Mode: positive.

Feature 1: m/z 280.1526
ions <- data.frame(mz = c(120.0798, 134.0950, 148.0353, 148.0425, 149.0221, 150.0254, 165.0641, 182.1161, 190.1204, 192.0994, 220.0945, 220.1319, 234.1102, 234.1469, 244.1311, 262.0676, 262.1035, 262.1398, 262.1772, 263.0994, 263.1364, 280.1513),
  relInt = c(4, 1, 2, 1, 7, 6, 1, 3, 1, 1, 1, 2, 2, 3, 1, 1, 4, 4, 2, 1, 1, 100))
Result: Composition C15H22NO4+; not identified further. Estimated probability 0.98. Observed at 1.7 min.
Peak formulas, by exact mass: 120.0798 = C8H10N+ (C7H12O4 lost) | 134.0950 = C9H12N+ (C6H10O4 lost) | 149.0221 = C8H5O3+ (C7H17NO lost) | 182.1161 = C10H16NO2+ (C5H6O2 lost) | 190.1204 = C12H16NO+ (C3H6O3 lost) | 220.0945 = C12H14NO3+ (C3H8O lost) | 220.1319 = C13H18NO2+ (C2H4O2 lost) | 234.1102 = C13H16NO3+ (C2H6O lost) | 234.1469 = C14H20NO2+ (CH2O2 lost) | 244.1311 = C15H18NO2+ (2 H2O lost) | 280.1513 = precursor

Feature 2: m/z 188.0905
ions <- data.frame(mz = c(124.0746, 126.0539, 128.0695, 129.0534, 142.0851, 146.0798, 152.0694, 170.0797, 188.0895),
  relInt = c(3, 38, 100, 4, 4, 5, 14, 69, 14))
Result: Composition C8H14NO4+; not identified further. Estimated probability 1.00. Observed at 1.7 min.
Peak formulas, by exact mass: 126.0539 = C6H8NO2+ (C2H6O2 lost) | 128.0695 = C6H10NO2+ (C2H4O2 lost) | 146.0798 = C6H12NO3+ (C2H2O lost) | 152.0694 = C8H10NO2+ (2 H2O lost) | 170.0797 = C8H12NO3+ (H2O lost) | 188.0895 = precursor

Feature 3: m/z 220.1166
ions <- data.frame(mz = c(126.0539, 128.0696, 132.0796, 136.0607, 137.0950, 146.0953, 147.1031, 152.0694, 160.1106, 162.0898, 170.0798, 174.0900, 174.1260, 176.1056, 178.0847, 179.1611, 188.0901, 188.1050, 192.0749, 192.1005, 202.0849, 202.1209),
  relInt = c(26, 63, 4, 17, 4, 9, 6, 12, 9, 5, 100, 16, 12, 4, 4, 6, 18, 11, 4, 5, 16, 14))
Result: Likely formula C9H17NO5 ([M+H]+, ion C9H18NO5+). Estimated probability 0.93. Observed at 1.7 min.
Peak formulas, by exact mass: 126.0539 = C6H8NO2+ (C3H10O3 lost) | 128.0696 = C6H10NO2+ (C3H8O3 lost) | 152.0694 = C8H10NO2+ (CH8O3 lost) | 170.0798 = C8H12NO3+ (CH6O2 lost) | 188.0901 = C8H14NO4+ (CH4O lost)

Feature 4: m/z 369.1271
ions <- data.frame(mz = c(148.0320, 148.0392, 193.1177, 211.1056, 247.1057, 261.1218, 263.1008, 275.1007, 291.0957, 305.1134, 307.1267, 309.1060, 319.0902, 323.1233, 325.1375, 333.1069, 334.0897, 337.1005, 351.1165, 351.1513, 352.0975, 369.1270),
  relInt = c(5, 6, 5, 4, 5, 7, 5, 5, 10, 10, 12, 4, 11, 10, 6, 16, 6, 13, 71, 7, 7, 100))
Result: Likely formula C16H20N2O8 ([M+H]+, ion C16H21N2O8+). Estimated probability 0.82. Observed at 1.7 min.
Peak formulas, by exact mass: 211.1056 = C10H15N2O3+ (C6H6O5 lost) | 247.1057 = C13H15N2O3+ (C3H6O5 lost) | 261.1218 = C14H17N2O3+ (C2H4O5 lost) | 263.1008 = C13H15N2O4+ (C3H6O4 lost) | 275.1007 = C14H15N2O4+ (C2H6O4 lost) | 291.0957 = C14H15N2O5+ (C2H6O3 lost) | 307.1267 = C15H19N2O5+ (CH2O3 lost) | 309.1060 = C14H17N2O6+ (C2H4O2 lost) | 319.0902 = C15H15N2O6+ (CH6O2 lost) | 325.1375 = C15H21N2O6+ (CO2 lost) | 334.0897 = C16H16NO7+ (H2O + NH3 lost) | 337.1005 = C15H17N2O7+ (CH4O lost) | 351.1165 = C16H19N2O7+ (H2O lost) | 369.1270 = precursor

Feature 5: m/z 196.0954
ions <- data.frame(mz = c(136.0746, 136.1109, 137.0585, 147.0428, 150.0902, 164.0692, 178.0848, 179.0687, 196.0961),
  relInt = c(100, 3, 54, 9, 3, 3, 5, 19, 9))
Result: Putatively Tyrosine methyl ester (C10H13NO3, [M+H]+): COC(=O)C(N)Cc1ccc(O)cc1 A positional isomer or stereoisomer could give the same spectrum. (Organic acids and derivatives > Carboxylic acids and derivatives). Observed at 1.7 min.
Peak formulas, by exact mass: 136.0746 = C8H10NO+ tyrosine immonium | 137.0585 = C8H9O2+ (C2H5NO lost) | 147.0428 = C9H7O2+ (CH7NO lost) | 179.0687 = C10H11O3+ (NH3 lost) | 196.0961 = precursor

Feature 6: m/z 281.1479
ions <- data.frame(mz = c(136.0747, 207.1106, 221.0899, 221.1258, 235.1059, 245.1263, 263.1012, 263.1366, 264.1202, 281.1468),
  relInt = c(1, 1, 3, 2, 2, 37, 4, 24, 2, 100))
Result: Composition C14H21N2O4+; not identified further. Estimated probability 0.99. Observed at 1.8 min.
Possible structures for C14H20N2O4 [M+H]+ (probability): NCCCC(NC(Cc1ccccc1)C(=O)O)C(=O)O, p=16% | 2,5-bis(propylamino)terephthalic acid, CCCNc1cc(C(=O)O)c(NCCC)cc1C(=O)O, p=9% | something else, p=75%
Peak formulas, by exact mass: 221.0899 = C11H13N2O3+ (C3H8O lost) | 221.1258 = C12H17N2O2+ (C2H4O2 lost) | 235.1059 = C12H15N2O3+ (C2H6O lost) | 245.1263 = C14H17N2O2+ (2 H2O lost) | 263.1366 = C14H19N2O3+ (H2O lost) | 264.1202 = C14H18NO4+ (NH3 lost) | 281.1468 = precursor

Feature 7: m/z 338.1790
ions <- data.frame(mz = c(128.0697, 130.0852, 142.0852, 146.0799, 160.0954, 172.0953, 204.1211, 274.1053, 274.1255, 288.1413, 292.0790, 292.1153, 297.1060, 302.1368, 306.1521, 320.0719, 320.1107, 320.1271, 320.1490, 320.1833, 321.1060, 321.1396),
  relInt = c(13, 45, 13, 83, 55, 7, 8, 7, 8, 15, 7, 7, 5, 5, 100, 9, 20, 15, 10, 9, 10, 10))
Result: Likely formula C14H27NO8 ([M+H]+, ion C14H28NO8+). Likely class: Organooxygen compounds. Estimated probability 0.92. Observed at 1.8 min.
Peak formulas, by exact mass: 128.0697 = C6H10NO2+ | 130.0852 = C6H12NO2+ | 142.0852 = C7H12NO2+ (C7H16O6 lost) | 146.0799 = C6H12NO3+ (C8H16O5 lost) | 160.0954 = C7H14NO3+ (C7H14O5 lost) | 172.0953 = C8H14NO3+ (C6H14O5 lost) | 204.1211 = C9H18NO4+ (C5H10O4 lost) | 274.1255 = C12H20NO6+ (C2H8O2 lost) | 288.1413 = C13H22NO6+ (CH6O2 lost) | 306.1521 = C13H24NO7+ (CH4O lost)

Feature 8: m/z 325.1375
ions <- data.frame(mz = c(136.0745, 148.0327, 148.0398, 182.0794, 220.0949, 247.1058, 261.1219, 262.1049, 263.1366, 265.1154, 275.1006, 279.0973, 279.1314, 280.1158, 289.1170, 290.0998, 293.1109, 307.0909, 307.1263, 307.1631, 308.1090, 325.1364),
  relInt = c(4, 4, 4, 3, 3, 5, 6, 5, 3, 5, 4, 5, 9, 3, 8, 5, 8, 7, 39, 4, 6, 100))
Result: Likely formula C15H20N2O6 ([M+H]+, ion C15H21N2O6+). Estimated probability 0.78. Observed at 1.8 min.
Peak formulas, by exact mass: 136.0745 = C8H10NO+ (C7H11NO5 lost) | 182.0794 = C9H12NO3+ (C6H9NO3 lost) | 220.0949 = C12H14NO3+ (C3H7NO3 lost) | 247.1058 = C13H15N2O3+ (C2H6O3 lost) | 261.1219 = C14H17N2O3+ (CH2O2 + H2O lost) | 262.1049 = C14H16NO4+ (CH5NO2 lost) | 263.1366 = C14H19N2O3+ (CH2O3 lost) | 265.1154 = C13H17N2O4+ (C2H4O2 lost) | 275.1006 = C14H15N2O4+ (CH6O2 lost) | 279.1314 = C14H19N2O4+ (CH2O2 lost) | 280.1158 = C14H18NO5+ (CH3NO lost) | 290.0998 = C15H16NO5+ (H2O + NH3 lost) | 293.1109 = C14H17N2O5+ (CH4O lost) | 307.1263 = C15H19N2O5+ (H2O lost) | 325.1364 = precursor

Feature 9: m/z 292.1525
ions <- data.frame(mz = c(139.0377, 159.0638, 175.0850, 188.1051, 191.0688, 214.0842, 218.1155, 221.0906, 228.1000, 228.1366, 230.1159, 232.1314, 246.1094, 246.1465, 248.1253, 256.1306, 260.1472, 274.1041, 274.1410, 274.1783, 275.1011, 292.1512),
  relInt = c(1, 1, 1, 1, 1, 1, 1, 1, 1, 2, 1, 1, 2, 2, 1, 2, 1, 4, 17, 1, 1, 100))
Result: Likely formula C16H21NO4 ([M+H]+, ion C16H22NO4+). Estimated probability 0.83. Observed at 1.8 min.
Possible structures for C16H21NO4 [M+H]+ (probability): O=C1CC2CC3C(=O)C4(O)N5CCCC13C4(C2)C(O)CC5, p=42% | O=C1C=C2C(O)(CCCN3CCC4=CCC(O)CC423)CO1, p=8% | something else, p=50%
Peak formulas, by exact mass: 139.0377 = C7H7O3+ (C9H15NO lost) | 159.0638 = C7H11O4+ (C9H11N lost) | 188.1051 = C12H14NO+ (C4H8O3 lost) | 191.0688 = C11H11O3+ (C5H11NO lost) | 214.0842 = C13H12NO2+ (C3H10O2 lost) | 218.1155 = C13H16NO2+ (C3H6O2 lost) | 228.1000 = C14H14NO2+ (C2H8O2 lost) | 228.1366 = C15H18NO+ (CH2O2 + H2O lost) | 230.1159 = C14H16NO2+ (C2H6O2 lost) | 232.1314 = C14H18NO2+ (C2H4O2 lost) | 246.1465 = C15H20NO2+ (CH2O2 lost) | 248.1253 = C14H18NO3+ (C2H4O lost) | 256.1306 = C16H18NO2+ (2 H2O lost) | 274.1410 = C16H20NO3+ (H2O lost) | 292.1512 = precursor

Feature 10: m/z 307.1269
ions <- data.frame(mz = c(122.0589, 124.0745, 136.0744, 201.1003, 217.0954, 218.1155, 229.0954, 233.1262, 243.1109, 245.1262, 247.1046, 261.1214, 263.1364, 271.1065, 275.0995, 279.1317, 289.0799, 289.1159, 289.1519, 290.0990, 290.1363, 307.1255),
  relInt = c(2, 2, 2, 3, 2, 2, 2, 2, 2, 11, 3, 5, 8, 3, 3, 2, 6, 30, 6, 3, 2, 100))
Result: Composition C15H19N2O5+; not identified further. Estimated probability 0.99. Observed at 1.8 min.
Peak formulas, by exact mass: 122.0589 = C7H8NO+ (C8H11NO4 lost) | 124.0745 = C7H10NO+ (C8H9NO4 lost) | 136.0744 = C8H10NO+ (C7H9NO4 lost) | 201.1003 = C12H13N2O+ (C3H6O4 lost) | 217.0954 = C12H13N2O2+ (C3H6O3 lost) | 218.1155 = C13H16NO2+ (C2H3NO3 lost) | 229.0954 = C13H13N2O2+ (C2H6O3 lost) | 233.1262 = C13H17N2O2+ (C2H2O3 lost) | 243.1109 = C14H15N2O2+ (CH2O2 + H2O lost) | 245.1262 = C14H17N2O2+ (CH2O3 lost) | 261.1214 = C14H17N2O3+ (CH2O2 lost) | 263.1364 = C14H19N2O3+ (CO2 lost) | 271.1065 = C15H15N2O3+ (2 H2O lost) | 275.0995 = C14H15N2O4+ (CH4O lost) | 279.1317 = C14H19N2O4+ (CO lost) | 289.1159 = C15H17N2O4+ (H2O lost) | 307.1255 = precursor

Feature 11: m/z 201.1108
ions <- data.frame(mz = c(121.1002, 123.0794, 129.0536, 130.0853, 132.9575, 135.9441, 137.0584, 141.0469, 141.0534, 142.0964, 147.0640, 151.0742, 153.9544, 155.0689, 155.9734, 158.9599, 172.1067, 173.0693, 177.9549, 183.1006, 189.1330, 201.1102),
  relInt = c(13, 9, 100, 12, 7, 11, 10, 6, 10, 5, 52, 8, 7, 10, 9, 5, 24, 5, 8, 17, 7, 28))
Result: Composition C10H17O4+; not identified further. Estimated probability 0.99. Observed at 1.9 min.
Peak formulas, by exact mass: 121.1002 = C9H13+ (CH4O4 lost) | 123.0794 = C8H11O+ (C2H6O3 lost) | 129.0536 = C6H9O3+ (C4H8O lost) | 137.0584 = C8H9O2+ (C2H8O2 lost) | 141.0534 = C7H9O3+ (C3H8O lost) | 147.0640 = C6H11O4+ (C4H6 lost) | 151.0742 = C9H11O2+ (CH6O2 lost) | 155.0689 = C8H11O3+ (C2H6O lost) | 183.1006 = C10H15O3+ (H2O lost) | 201.1102 = precursor

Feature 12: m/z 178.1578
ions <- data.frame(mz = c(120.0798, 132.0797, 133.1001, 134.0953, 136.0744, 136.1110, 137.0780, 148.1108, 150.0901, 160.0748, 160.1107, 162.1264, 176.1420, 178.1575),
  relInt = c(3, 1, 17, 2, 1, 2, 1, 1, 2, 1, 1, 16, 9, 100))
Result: Likely formula C12H19N ([M+H]+, ion C12H20N+). Likely class: Benzene and substituted derivatives. Estimated probability 0.98. Observed at 1.9 min.
Possible structures for C12H19N [M+H]+ (probability): 2,6-Diisopropylaniline, CC(C)c1cccc(C(C)C)c1N, p=31% | something else, p=69%
Peak formulas, by exact mass: 120.0798 = C8H10N+ (C4H10 lost) | 133.1001 = C10H13+ (C2H7N lost) | 134.0953 = C9H12N+ (C3H8 lost) | 136.1110 = C9H14N+ (C3H6 lost) | 148.1108 = C10H14N+ (C2H6 lost) | 162.1264 = C11H16N+ (CH4 lost) | 178.1575 = precursor

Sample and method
Listed for the study as a whole: Synechococcus, environmental samples
MS platform: Orbitrap Fusion
Preparation in this study: Solid-phase extraction (PPL) of marine DOM; LC-MS/MS in positive mode on an Orbitrap Fusion.
Method: positive mode MS2, Orbitrap Fusion
Material: marine DOM (PPL extract)
Title: DOM Interlab-LCMS 2021 - lab20
